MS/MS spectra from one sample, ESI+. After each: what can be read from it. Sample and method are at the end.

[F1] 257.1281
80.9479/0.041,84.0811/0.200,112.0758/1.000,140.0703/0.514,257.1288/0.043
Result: Ion formula C15H17N2O2+; adduct and structure open. Estimated probability 1.00. Retention 3.3 min.
Assigned peaks: 257.1288 = precursor; 140.0703 = C7H10NO2+; 112.0758 = C6H10NO+; 84.0811 = C5H10N+

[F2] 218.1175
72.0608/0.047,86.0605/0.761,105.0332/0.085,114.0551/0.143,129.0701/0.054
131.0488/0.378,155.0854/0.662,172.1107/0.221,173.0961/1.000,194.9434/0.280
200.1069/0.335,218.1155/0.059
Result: Ion C13H16NO2+, likely [M+H]+ of C13H15NO2; structure open. Estimated probability 0.76. Retention 3.4 min.
Assigned peaks: 218.1155 = precursor; 200.1069 = C13H14NO+ (loss of H2O); 173.0961 = C12H13O+ (loss of CH3NO); 155.0854 = C12H11+ (loss of CH5NO2); 131.0488 = C9H7O+ (loss of C4H9NO); 129.0701 = C10H9+ (loss of C3H7NO2); 114.0551 = C5H8NO2+; 105.0332 = C7H5O+; 86.0605 = C4H8NO+

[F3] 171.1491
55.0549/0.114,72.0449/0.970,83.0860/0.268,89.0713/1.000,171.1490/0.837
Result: Ion C9H19N2O+, likely [M+H]+ of C9H18N2O; structure open. Estimated probability 0.90. Retention 3.6 min.
Ranked candidates for C9H18N2O [M+H]+: 0.28 3-Cyclohexyl-1,1-dimethylurea, CN(C)C(=O)NC1CCCCC1; 0.72 other
Assigned peaks: 171.1490 = precursor; 89.0713 = C3H9N2O+ (loss of C6H10); 83.0860 = C6H11+ (loss of C3H8N2O); 72.0449 = C3H6NO+ (loss of C6H13N); 55.0549 = C4H7+

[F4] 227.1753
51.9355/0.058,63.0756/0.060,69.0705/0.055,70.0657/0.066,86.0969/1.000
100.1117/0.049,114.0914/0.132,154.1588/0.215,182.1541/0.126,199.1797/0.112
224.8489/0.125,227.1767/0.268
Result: Ion C12H23N2O2+, likely [M+H]+ of C12H22N2O2; structure open. Likely class: Carboxylic acids and derivatives. Estimated probability 0.96. Retention 3.3 min.
Ranked candidates for C12H22N2O2 [M+H]+: 0.51 Cyclo(L-leucyl-leucyl), CC(C)CC1NC(=O)C(CC(C)C)NC1=O; 0.04 Cyclo-(Leu-Ile), CCC(C)C1N=C(O)C(CC(C)C)N=C1O; 0.45 other
Assigned peaks: 227.1767 = precursor; 199.1797 = C11H23N2O+ (loss of CO); 182.1541 = C11H20NO+ (loss of CH3NO); 154.1588 = C10H20N+ (loss of C2H3NO2); 114.0914 = C6H12NO+; 100.1117 = C6H14N+; 86.0969 = C5H12N+; 70.0657 = C4H8N+; 69.0705 = C5H9+

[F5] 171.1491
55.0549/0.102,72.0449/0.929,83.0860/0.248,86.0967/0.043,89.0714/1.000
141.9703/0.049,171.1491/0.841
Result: Ion C9H19N2O+, likely [M+H]+ of C9H18N2O; structure open. Estimated probability 0.94. Retention 3.4 min.
Ranked candidates for C9H18N2O [M+H]+: 0.38 3-Cyclohexyl-1,1-dimethylurea, CN(C)C(=O)NC1CCCCC1; 0.62 other
Assigned peaks: 171.1491 = precursor; 89.0714 = C3H9N2O+ (loss of C6H10); 86.0967 = C5H12N+ (loss of C4H7NO); 83.0860 = C6H11+ (loss of C3H8N2O); 72.0449 = C3H6NO+ (loss of C6H13N); 55.0549 = C4H7+

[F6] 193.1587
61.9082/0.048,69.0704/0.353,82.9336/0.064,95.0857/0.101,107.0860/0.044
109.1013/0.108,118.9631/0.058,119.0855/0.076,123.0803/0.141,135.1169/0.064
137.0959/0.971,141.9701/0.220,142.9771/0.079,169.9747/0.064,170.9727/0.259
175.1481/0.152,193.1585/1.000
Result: Ion formula C13H21O+; adduct and structure open. Estimated probability 1.00. Retention 3.6 min.
Assigned peaks: 193.1585 = precursor; 175.1481 = C13H19+ (loss of H2O); 137.0959 = C9H13O+ (loss of C4H8); 135.1169 = C10H15+ (loss of C3H6O); 123.0803 = C8H11O+ (loss of C5H10); 119.0855 = C9H11+ (loss of C4H10O); 109.1013 = C8H13+ (loss of C5H8O); 107.0860 = C8H11+ (loss of C5H10O); 95.0857 = C7H11+ (loss of C6H10O); 69.0704 = C5H9+

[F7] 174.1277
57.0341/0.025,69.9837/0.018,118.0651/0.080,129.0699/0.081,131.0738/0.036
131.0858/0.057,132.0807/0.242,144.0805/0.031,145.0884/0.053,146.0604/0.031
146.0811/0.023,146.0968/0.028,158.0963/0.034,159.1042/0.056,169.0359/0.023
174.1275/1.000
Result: Ion formula C12H16N+; adduct and structure open. May be an in-source fragment. Estimated probability 1.00. Retention 3.3 min.
Assigned peaks: 174.1275 = precursor; 159.1042 = C11H13N+•; 158.0963 = C11H12N+ (loss of CH4); 146.0968 = C10H12N+ (loss of C2H4); 145.0884 = C10H11N+•; 144.0805 = C10H10N+ (loss of C2H6); 132.0807 = C9H10N+ (loss of C3H6); 131.0858 = C10H11+ (loss of C2H5N); 131.0738 = C9H9N+•; 129.0699 = C10H9+ (loss of C2H7N); 118.0651 = C8H8N+ (loss of C4H8)

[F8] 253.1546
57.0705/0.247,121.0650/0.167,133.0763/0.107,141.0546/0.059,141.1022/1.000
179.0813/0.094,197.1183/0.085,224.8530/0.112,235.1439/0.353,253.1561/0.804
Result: Ion C13H21N2O3+, likely [M+H]+ of C13H20N2O3; structure open. Estimated probability 0.88. Retention 3.4 min.
Ranked candidates for C13H20N2O3 [M+H]+: 0.15 CC(C)(C)c1cc(NC(=O)C2CCOCC2)no1 (in silico); 0.06 CC1C(=O)N(c2cc(C(C)(C)C)on2)C(O)C1C; 0.79 other
Assigned peaks: 253.1561 = precursor; 235.1439 = C13H19N2O2+ (loss of H2O); 179.0813 = C9H11N2O2+ (loss of C4H10O); 141.1022 = C7H13N2O+; 141.0546 = C7H9O3+; 133.0763 = C8H9N2+; 121.0650 = C8H9O+; 57.0705 = C4H9+

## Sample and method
Species: Escherichia coli
Acquired on: Q Exactive HF
Preparation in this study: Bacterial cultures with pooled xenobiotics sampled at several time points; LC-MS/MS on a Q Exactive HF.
Time: time point 0
Method: Q Exactive HF
Data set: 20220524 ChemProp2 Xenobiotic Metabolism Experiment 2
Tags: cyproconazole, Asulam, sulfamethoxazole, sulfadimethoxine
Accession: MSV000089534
